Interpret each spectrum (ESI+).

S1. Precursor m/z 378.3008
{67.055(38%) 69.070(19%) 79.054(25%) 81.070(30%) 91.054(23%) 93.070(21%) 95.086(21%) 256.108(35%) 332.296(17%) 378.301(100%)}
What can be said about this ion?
The ion is C23H40NO3+. Confidence 0.98. tR 5.2 min.
Assigned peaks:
- 378.301 precursor
- 332.296 C22H38NO+ (loss of CH2O2)
- 95.086 C7H11+
- 93.070 C7H9+
- 91.054 C7H7+
- 81.070 C6H9+
- 79.054 C6H7+
- 69.070 C5H9+
- 67.055 C5H7+

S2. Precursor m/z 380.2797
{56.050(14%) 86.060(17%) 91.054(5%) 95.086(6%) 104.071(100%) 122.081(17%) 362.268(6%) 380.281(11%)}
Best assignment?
C22H38NO4+; most likely C22H37NO4 as [M+H]+. No structure assigned. Confidence 0.71. tR 5.6 min.
Assigned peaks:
- 380.281 precursor
- 362.268 C22H36NO3+ (loss of H2O)
- 122.081 C4H12NO3+
- 104.071 C4H10NO2+
- 95.086 C7H11+
- 91.054 C7H7+
- 86.060 C4H8NO+
- 56.050 C3H6N+

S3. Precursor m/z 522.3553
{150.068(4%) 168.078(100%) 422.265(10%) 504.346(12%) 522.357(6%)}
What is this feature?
The ion is C26H53NO7P+. Confidence 0.99. tR 4.6 min.
Assigned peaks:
- 522.357 precursor
- 504.346 C26H51NO6P+ (loss of H2O)
- 168.078 C5H15NO3P+

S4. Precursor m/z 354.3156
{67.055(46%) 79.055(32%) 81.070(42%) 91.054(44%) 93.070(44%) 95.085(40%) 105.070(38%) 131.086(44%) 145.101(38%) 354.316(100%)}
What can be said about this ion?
Formula only (level 4): ion C25H40N+; adduct uncertain. tR 4.3 min.
Assigned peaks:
- 354.316 precursor
- 145.101 C11H13+
- 131.086 C10H11+
- 105.070 C8H9+
- 95.085 C7H11+
- 93.070 C7H9+
- 91.054 C7H7+
- 81.070 C6H9+
- 79.055 C6H7+
- 67.055 C5H7+

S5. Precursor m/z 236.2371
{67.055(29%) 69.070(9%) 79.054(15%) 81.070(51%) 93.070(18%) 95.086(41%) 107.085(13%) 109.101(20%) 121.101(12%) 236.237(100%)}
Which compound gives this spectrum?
C16H30N+; most likely C16H29N as [M+H]+. No structure assigned. Confidence 0.80. tR 4.4 min.
Candidates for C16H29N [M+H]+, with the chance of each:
- CCCCC=CC=CC=CCCCCCCN (in silico): 0.12
- other: 0.88
Assigned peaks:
- 236.237 precursor
- 109.101 C8H13+
- 107.085 C8H11+
- 95.086 C7H11+
- 93.070 C7H9+
- 81.070 C6H9+
- 79.054 C6H7+
- 69.070 C5H9+
- 67.055 C5H7+

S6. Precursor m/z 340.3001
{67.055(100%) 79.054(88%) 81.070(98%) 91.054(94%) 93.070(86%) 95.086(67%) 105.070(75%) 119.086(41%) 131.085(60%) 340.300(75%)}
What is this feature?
Tentative composition C24H38N+. Confidence 0.59. tR 4.5 min.
Assigned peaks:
- 340.300 precursor
- 131.085 C10H11+
- 119.086 C9H11+
- 105.070 C8H9+
- 95.086 C7H11+
- 93.070 C7H9+
- 91.054 C7H7+
- 81.070 C6H9+
- 79.054 C6H7+
- 67.055 C5H7+

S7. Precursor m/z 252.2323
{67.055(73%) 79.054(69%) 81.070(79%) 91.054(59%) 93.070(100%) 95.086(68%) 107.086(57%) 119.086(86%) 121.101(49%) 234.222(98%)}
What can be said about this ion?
The ion is C16H30NO+. Confidence 1.00. tR 4.2 min.
Assigned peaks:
- 234.222 C16H28N+ (loss of H2O)
- 119.086 C9H11+
- 107.086 C8H11+
- 95.086 C7H11+
- 93.070 C7H9+
- 91.054 C7H7+
- 81.070 C6H9+
- 79.054 C6H7+
- 67.055 C5H7+

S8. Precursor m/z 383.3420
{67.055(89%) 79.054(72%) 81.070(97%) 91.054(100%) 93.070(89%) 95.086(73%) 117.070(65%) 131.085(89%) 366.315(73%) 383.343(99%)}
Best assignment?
Tentative composition C26H43N2+. Confidence 0.67. tR 4.3 min.
Assigned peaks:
- 383.343 precursor
- 366.315 C26H40N+ (loss of NH3)
- 131.085 C10H11+
- 117.070 C9H9+
- 95.086 C7H11+
- 93.070 C7H9+
- 91.054 C7H7+
- 81.070 C6H9+
- 79.054 C6H7+
- 67.055 C5H7+

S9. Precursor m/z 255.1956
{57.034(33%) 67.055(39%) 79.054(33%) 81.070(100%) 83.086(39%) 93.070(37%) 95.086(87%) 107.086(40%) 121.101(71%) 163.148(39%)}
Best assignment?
The ion is C15H27O3+. Confidence 1.00. tR 5.3 min.
Assigned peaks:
- 163.148 C12H19+ (loss of C3H8O3)
- 107.086 C8H11+
- 95.086 C7H11+
- 93.070 C7H9+
- 83.086 C6H11+
- 81.070 C6H9+
- 79.054 C6H7+
- 67.055 C5H7+
- 57.034 C3H5O+

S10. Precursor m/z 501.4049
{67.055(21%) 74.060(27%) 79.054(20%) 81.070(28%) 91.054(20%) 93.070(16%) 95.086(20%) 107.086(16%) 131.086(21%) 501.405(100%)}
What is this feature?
Tentative composition C31H53N2O3+. Confidence 0.70. tR 5.7 min.
Assigned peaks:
- 501.405 precursor
- 131.086 C10H11+
- 107.086 C8H11+
- 95.086 C7H11+
- 93.070 C7H9+
- 91.054 C7H7+
- 81.070 C6H9+
- 79.054 C6H7+
- 74.060 C3H8NO+
- 67.055 C5H7+

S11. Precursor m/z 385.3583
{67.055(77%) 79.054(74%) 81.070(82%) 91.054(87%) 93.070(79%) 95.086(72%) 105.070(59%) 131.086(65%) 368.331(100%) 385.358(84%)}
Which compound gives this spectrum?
C26H45N2+; most likely C26H44N2 as [M+H]+. No structure assigned. Confidence 0.82. tR 4.9 min.
Assigned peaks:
- 385.358 precursor
- 368.331 C26H42N+ (loss of NH3)
- 131.086 C10H11+
- 105.070 C8H9+
- 95.086 C7H11+
- 93.070 C7H9+
- 91.054 C7H7+
- 81.070 C6H9+
- 79.054 C6H7+
- 67.055 C5H7+

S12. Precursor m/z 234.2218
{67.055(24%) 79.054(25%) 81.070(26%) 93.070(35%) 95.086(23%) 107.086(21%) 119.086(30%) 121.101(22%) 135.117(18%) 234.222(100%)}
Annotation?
The ion is C16H28N+. Confidence 1.00. tR 4.2 min.
Assigned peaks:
- 234.222 precursor
- 135.117 C10H15+ (loss of C6H13N)
- 119.086 C9H11+
- 107.086 C8H11+
- 95.086 C7H11+
- 93.070 C7H9+
- 81.070 C6H9+
- 79.054 C6H7+
- 67.055 C5H7+

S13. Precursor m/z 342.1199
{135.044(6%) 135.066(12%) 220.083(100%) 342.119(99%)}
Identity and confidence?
C16H16N5O4+; most likely C16H15N5O4 as [M+H]+. No structure assigned. Confidence 0.95. tR 4.1 min.
Candidates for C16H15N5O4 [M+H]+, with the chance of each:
- clathridine A, CN1C(=O)N=C(Nc2nc(Cc3ccc4c(c3)OCO4)cn2C)C1=O: 0.45
- CNC1=NC(=Nc2nc(Cc3ccc4c(c3)OCO4)cn2C)C(=O)O1: 0.20
- other: 0.35
Assigned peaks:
- 342.119 precursor
- 220.083 C9H10N5O2+
- 135.066 C6H7N4+
- 135.044 C8H7O2+

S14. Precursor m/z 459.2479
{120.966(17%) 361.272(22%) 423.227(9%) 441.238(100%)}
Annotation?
Tentative composition C21H41NaO7P+. Another ion of the same compound would help confirm this. Confidence 0.68. tR 5.3 min.
Assigned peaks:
- 441.238 C21H39NaO6P+ (loss of H2O)
- 361.272 C21H38NaO3+ (loss of H3PO4)

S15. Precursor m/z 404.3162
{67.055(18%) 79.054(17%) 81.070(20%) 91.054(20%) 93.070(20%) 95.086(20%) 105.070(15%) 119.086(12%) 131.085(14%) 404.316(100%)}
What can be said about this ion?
The ion is C25H42NO3+. Confidence 0.99. tR 5.2 min.
Assigned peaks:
- 404.316 precursor
- 131.085 C10H11+
- 119.086 C9H11+
- 105.070 C8H9+
- 95.086 C7H11+
- 93.070 C7H9+
- 91.054 C7H7+
- 81.070 C6H9+
- 79.054 C6H7+
- 67.055 C5H7+

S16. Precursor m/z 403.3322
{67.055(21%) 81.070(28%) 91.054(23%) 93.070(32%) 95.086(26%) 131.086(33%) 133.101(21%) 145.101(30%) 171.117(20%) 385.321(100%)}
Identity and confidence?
Formula only (level 4): C25H42N2O2, [M+H]+. tR 4.8 min.
Assigned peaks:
- 385.321 C25H41N2O+ (loss of H2O)
- 171.117 C13H15+
- 145.101 C11H13+
- 133.101 C10H13+
- 131.086 C10H11+
- 95.086 C7H11+
- 93.070 C7H9+
- 91.054 C7H7+
- 81.070 C6H9+
- 67.055 C5H7+

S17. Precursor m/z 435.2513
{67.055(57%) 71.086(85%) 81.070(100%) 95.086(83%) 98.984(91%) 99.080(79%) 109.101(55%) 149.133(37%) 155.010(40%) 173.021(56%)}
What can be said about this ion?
C21H40O7P+; most likely C21H39O7P as [M+H]+. No structure assigned. Class: Glycerophospholipids. Confidence 0.92. tR 5.4 min.
Assigned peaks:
- 173.021 C3H10O6P+
- 155.010 C3H8O5P+
- 149.133 C11H17+
- 109.101 C8H13+
- 99.080 C6H11O+
- 98.984 H4O4P+
- 95.086 C7H11+
- 81.070 C6H9+
- 71.086 C5H11+
- 67.055 C5H7+

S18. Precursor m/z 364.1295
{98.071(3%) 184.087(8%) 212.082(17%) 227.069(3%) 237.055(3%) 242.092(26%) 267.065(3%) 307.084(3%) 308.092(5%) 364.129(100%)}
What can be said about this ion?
C20H18N3O4+; most likely C20H17N3O4 as [M+H]+. No structure assigned. Confidence 0.97. tR 4.2 min.
Assigned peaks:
- 364.129 precursor
- 308.092 C18H14NO4+ (loss of C2H4N2)
- 307.084 C18H13NO4+•
- 267.065 C16H11O4+ (loss of C4H7N3)
- 242.092 C13H12N3O2+
- 237.055 C15H9O3+
- 212.082 C12H10N3O+
- 184.087 C11H10N3+
- 98.071 C4H8N3+

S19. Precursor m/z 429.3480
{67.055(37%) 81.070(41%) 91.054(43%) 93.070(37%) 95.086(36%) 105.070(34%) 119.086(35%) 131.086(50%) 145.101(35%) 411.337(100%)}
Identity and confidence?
Formula only (level 4): C27H44N2O2, [M+H]+. tR 5.0 min.
Assigned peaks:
- 411.337 C27H43N2O+ (loss of H2O)
- 145.101 C11H13+
- 131.086 C10H11+
- 119.086 C9H11+
- 105.070 C8H9+
- 95.086 C7H11+
- 93.070 C7H9+
- 91.054 C7H7+
- 81.070 C6H9+
- 67.055 C5H7+

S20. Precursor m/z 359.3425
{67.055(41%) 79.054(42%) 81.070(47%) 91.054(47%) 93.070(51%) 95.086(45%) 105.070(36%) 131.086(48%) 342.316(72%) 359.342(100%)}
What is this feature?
C24H43N2+; most likely C24H42N2 as [M+H]+. No structure assigned. Confidence 0.87. tR 4.7 min.
Assigned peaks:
- 359.342 precursor
- 342.316 C24H40N+ (loss of NH3)
- 131.086 C10H11+
- 105.070 C8H9+
- 95.086 C7H11+
- 93.070 C7H9+
- 91.054 C7H7+
- 81.070 C6H9+
- 79.054 C6H7+
- 67.055 C5H7+

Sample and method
Source given for the study: environmental samples
Instrument: Q Exactive
Run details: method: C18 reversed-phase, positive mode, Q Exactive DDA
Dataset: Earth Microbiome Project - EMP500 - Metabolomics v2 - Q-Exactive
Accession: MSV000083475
